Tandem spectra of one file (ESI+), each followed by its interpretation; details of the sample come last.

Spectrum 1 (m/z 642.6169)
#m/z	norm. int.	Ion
250.2525	12	C17H32N+
262.2523	100	C18H32N+
264.2681	24	C18H34N+
276.2680	28	C19H34N+
278.2834	4	C19H36N+
280.2629	15	C18H34NO+
282.2788	3
294.2777	4
624.6102	10	C43H78NO+ (H2O lost)
642.6141	23	C43H80NO2+ precursor
Composition C43H80NO2+; not identified further. (p = 0.97). Eluted at 817 s. CE 25.

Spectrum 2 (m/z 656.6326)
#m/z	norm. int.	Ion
250.2523	10	C17H32N+
252.2677	5
262.2523	100	C18H32N+
264.2680	61	C18H34N+
280.2629	15	C18H34NO+
282.2787	9	C18H36NO+
290.2834	28	C20H36N+
308.2943	4	C20H38NO+
638.6230	9	C44H80NO+ (H2O lost)
656.6333	25	C44H82NO2+ precursor
Composition C44H82NO2+; not identified further. (p = 0.98). Eluted at 848 s. CE 25.

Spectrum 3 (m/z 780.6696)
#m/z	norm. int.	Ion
250.2525	20	C17H32N+
252.2680	7	C17H34N+
264.2680	100	C18H34N+
282.2786	8	C18H36NO+
354.3730	2
588.6079	3
600.6068	11	C41H78NO+
602.6219	7	C41H80NO+
618.6177	7	C41H80NO2+
780.6728	22	C47H90NO7+ precursor
Composition C47H90NO7+; not identified further. Class: Sphingolipids. (p = 1.00). Eluted at 822 s. CE 25.

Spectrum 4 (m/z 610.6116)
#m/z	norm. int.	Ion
252.2680	12	C17H34N+
256.2630	5	C16H34NO+
270.2785	22	C17H36NO+
284.2940	8
288.2890	9	C17H38NO2+
340.3566	8	C22H46NO+
355.0691	13
574.5913	7	C39H76NO+ (2 H2O lost)
592.6012	100	C39H78NO2+ (H2O lost)
610.6102	15	C39H80NO3+ precursor
Likely formula C39H79NO3 ([M+H]+, ion C39H80NO3+). (p = 0.96). Eluted at 837 s. CE 25.

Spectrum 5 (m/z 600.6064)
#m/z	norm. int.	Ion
252.2680	100	C17H34N+
378.3729	2
600.6067	17	C41H78NO+ precursor
Precursor ion composition C41H78NO+; no structure assigned. Eluted at 841 s. CE 25.

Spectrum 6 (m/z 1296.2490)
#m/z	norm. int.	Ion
252.2682	8	C17H34N+
264.2680	100	C18H34N+
282.2784	15	C18H36NO+
600.6066	3
612.6067	9
630.6169	42
Composition C84H163N2O6+; not identified further. Class: Sphingolipids. (p = 0.93). Eluted at 843 s. CE 25.

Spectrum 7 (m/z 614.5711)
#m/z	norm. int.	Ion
264.2680	100	C18H34N+
313.2730	2
368.3879	2
579.5334	5	C37H71O4+ (H2O + NH3 lost)
Composition C37H76NO5+; not identified further. (p = 0.98). Eluted at 826 s. CE 25.

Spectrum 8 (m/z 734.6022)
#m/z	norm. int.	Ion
85.1017	2
86.0969	3
184.0729	100	C5H15NO4P+
185.0765	6
186.0774	3
593.5853	9	C39H77O3+
Composition C41H85NO7P+; not identified further. (p = 0.99). Eluted at 826 s. CE 25.

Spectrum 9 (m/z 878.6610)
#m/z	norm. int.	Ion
81.0702	3
86.0967	4	C5H12N+
95.0858	4
184.0730	100	C5H15NO4P+
451.4141	7	C29H55O3+
737.6427	50
Composition C51H93NO8P+; not identified further. (p = 0.95). Eluted at 847 s. CE 25.

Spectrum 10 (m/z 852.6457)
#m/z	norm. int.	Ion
81.0703	5	C6H9+
86.0969	5	C5H12N+
95.0858	8	C7H11+
119.0854	5	C9H11+
184.0730	67	C5H15NO4P+
203.1791	6	C15H23+
425.3979	49	C27H53O3+
669.6341	23
711.6270	100	C47H83O4+
793.6257	23
Composition C49H91NO8P+; not identified further. (p = 0.99). Eluted at 846 s. CE 25.

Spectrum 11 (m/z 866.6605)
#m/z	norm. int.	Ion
81.0703	2
86.0968	30	C5H12N+
95.0856	2
146.9814	100	C2H5NaO4P+
184.0729	61
661.6113	33
682.6358	2
683.5924	90
807.5858	71	C45H85NaO8P+ (C3H9N lost)
866.6600	92	C48H94NNaO8P+ precursor
Lipid PC 40:1 (C48H94NO8P, [M+Na]+); chains and positions are not fixed. Another ion of the same compound would help confirm this. (p = 0.92). Eluted at 826 s. CE 25.

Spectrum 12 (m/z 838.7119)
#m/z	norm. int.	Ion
86.0968	16
146.9815	15
264.2681	45	C18H34N+
292.2992	52	C20H38N+
640.6382	9	C44H82NO+
654.6150	12
655.6180	100
658.6484	16	C44H84NO2+
779.6092	92
820.7013	12	C50H94NO7+ (H2O lost)
Level 3: HexCer 44:2;O2 | C50H95NO8 | [M+H]+. Sum composition; the individual chains are not resolved. Eluted at 844 s. CE 25.

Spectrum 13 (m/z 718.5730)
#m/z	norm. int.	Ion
86.0968	2
184.0729	100	C5H15NO4P+
577.5178	8	C37H69O4+
Likely formula C40H80NO7P ([M+H]+, ion C40H81NO7P+). Class: Glycerophospholipids. (p = 0.97). Eluted at 841 s. CE 25.

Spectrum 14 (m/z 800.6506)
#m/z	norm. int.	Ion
86.0968	4
184.0729	100	C5H15NO4P+
185.0765	8
186.0775	5
Level 3: PC O-38:2 | C46H90NO7P | [M+H]+. Eluted at 827 s. CE 25.

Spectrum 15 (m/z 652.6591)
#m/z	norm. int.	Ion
95.0857	2
264.2682	5	C18H34N+
265.2715	6
266.2833	14
284.2942	28	C18H38NO+
302.3049	7	C18H40NO2+
368.3879	13	C24H50NO+
616.6373	5
634.6481	100	C42H84NO2+ (H2O lost)
652.6682	7	C42H86NO3+ precursor
Composition C42H86NO3+; not identified further. (p = 1.00). Eluted at 846 s. CE 25.

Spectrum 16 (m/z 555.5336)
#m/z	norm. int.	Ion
75.0445	4	C3H7O2+
83.0859	4	C6H11+
85.1015	21	C6H13+
95.0859	6	C7H11+
109.1014	4	C8H13+
123.1167	3
239.2360	5
257.2485	5	C16H33O2+
313.2731	100	C19H37O3+
537.5242	19	C35H69O3+ (H2O lost)
Composition C35H71O4+; not identified further. (p = 1.00). Eluted at 824 s. CE 25.

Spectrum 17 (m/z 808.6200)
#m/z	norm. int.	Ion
119.0856	11	C9H11+
146.9814	26
184.0730	37	C5H15NO4P+
203.1791	15	C15H23+
264.2679	10	C18H34N+
350.3778	12	C24H48N+
361.2728	100	C23H37O3+
448.3543	52	C24H51NO4P+
625.5140	20
749.5046	12
Lipid PE O-42:5 (C47H86NO7P, [M+H]+); chains and positions are not fixed. (p = 0.90). Eluted at 819 s. CE 25.

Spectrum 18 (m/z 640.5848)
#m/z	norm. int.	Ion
81.0703	7	C6H9+
83.0860	8	C6H11+
95.0857	9	C7H11+
97.1014	7	C7H13+
109.1014	6	C8H13+
313.2728	11
339.2887	100	C21H39O3+
341.3044	95	C21H41O3+
367.3203	10	C23H43O3+
605.5488	95	C39H73O4+ (H2O + NH3 lost)
diacylglycerol; DG 18:0_18:1; C39H74O5; [M+NH4]+. Eluted at 833 s. CE 25.

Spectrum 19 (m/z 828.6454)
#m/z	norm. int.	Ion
81.0703	2
86.0968	3
95.0857	3
97.1013	2
109.1012	2
184.0729	100	C5H15NO4P+
349.3457	2
687.6271	57	C45H83O4+
Composition C47H91NO8P+; not identified further. Class: Glycerophospholipids. (p = 0.98). Eluted at 847 s. CE 25.

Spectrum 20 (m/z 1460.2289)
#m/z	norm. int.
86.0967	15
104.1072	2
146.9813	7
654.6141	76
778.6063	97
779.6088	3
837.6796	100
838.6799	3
Unassigned. Eluted at 834 s. CE 25.

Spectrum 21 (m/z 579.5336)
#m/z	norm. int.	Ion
81.0703	11	C6H9+
83.0859	9	C6H11+
85.1016	14	C6H13+
95.0858	18	C7H11+
97.1015	8	C7H13+
109.1013	12	C8H13+
111.1170	4	C8H15+
123.1168	7	C9H15+
239.2362	7	C16H31O+
579.5330	100	C37H71O4+ precursor
Composition C37H71O4+; not identified further. (p = 0.99). Eluted at 826 s. CE 25.

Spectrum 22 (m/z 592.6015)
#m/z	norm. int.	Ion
83.0860	2	C6H11+
95.0858	2	C7H11+
252.2681	20	C17H34N+
270.2788	9	C17H36NO+
284.2955	2	C18H38NO+
326.3414	2	C21H44NO+
340.3576	6	C22H46NO+
354.3726	3	C23H48NO+
574.5911	13	C39H76NO+ (H2O lost)
592.6036	100	C39H78NO2+ precursor
Composition C39H78NO2+; not identified further. (p = 0.99). Eluted at 840 s. CE 25.

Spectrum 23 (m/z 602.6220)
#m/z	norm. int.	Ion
95.0858	2
252.2680	100	C17H34N+
602.6212	18	C41H80NO+ precursor
Formula only (level 4): ion C41H80NO+; adduct uncertain. Eluted at 824 s. CE 25.

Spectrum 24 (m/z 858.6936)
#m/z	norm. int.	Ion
86.0969	3
184.0728	100	C5H15NO4P+
264.2680	12	C18H34N+
265.2714	7
615.6264	2
633.6357	5	C46H81+
795.6881	6
858.6918	8	C49H97NO8P+ precursor
[M+H]+ of PC 41:1, C49H96NO8P (rule-based lipid annotation). Only the total of carbons and double bonds is known. Eluted at 849 s. CE 25.

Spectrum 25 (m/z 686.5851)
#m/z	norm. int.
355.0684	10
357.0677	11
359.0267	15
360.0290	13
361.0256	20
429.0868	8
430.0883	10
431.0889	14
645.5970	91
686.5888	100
Unassigned. Eluted at 848 s. CE 25.

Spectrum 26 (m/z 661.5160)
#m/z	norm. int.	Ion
81.0703	78	C6H9+
83.0859	91	C6H11+
85.1013	47	C6H13+
95.0859	100	C7H11+
97.1014	71	C7H13+
109.1013	57	C8H13+
111.1168	41	C8H15+
123.1164	42	C9H15+
135.1164	33	C10H15+
339.2198	26
Tentative composition C39H74KO5+. Eluted at 836 s. CE 25.

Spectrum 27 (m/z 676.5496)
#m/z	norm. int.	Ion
85.1015	3
193.0128	3
264.2683	17	C18H34N+
282.2793	3
292.2988	17
310.3114	3
333.1690	100	C19H25O5+
374.1948	2
393.2272	3
658.6500	6
Composition C41H74NO6+; not identified further. (p = 0.94). Eluted at 820 s. CE 25.

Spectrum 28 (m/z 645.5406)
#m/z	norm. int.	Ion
85.1014	1	C6H13+
339.2885	1	C21H39O3+
341.3049	1	C21H41O3+
361.2707	1	C21H38NaO3+
645.5401	100	C39H74NaO5+ precursor
Tentative composition C39H74NaO5+. Eluted at 833 s. CE 25.

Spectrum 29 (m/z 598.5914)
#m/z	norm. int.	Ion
250.2523	100	C17H32N+
264.2681	32	C18H34N+
598.5910	19	C41H76NO+ precursor
Composition C41H76NO+; not identified further. Class: Sphingolipids. (p = 0.94). Eluted at 817 s. CE 25.

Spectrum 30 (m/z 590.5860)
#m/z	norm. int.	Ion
224.2368	5	C15H30N+
236.2368	44	C16H30N+
238.2524	9	C16H32N+
250.2524	100	C17H32N+
254.2471	8	C16H32NO+
264.2681	21	C18H34N+
268.2629	16	C17H34NO+
282.2792	3
572.5754	5	C39H74NO+ (H2O lost)
590.5868	19	C39H76NO2+ precursor
Composition C39H76NO2+; not identified further. Class: Sphingolipids. (p = 0.99). Eluted at 818 s. CE 25.

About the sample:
Species: Homo sapiens
Acquired on: ABI Sciex 6600 TripleTOF
Material: Cultured cells
Genotype: circLARP2 knockout
Strain: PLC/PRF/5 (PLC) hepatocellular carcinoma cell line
Sample: chromatography: HILIC; ACQUITY UPLC BEH Amide (100 x 2.1mm,1.7um)
Title: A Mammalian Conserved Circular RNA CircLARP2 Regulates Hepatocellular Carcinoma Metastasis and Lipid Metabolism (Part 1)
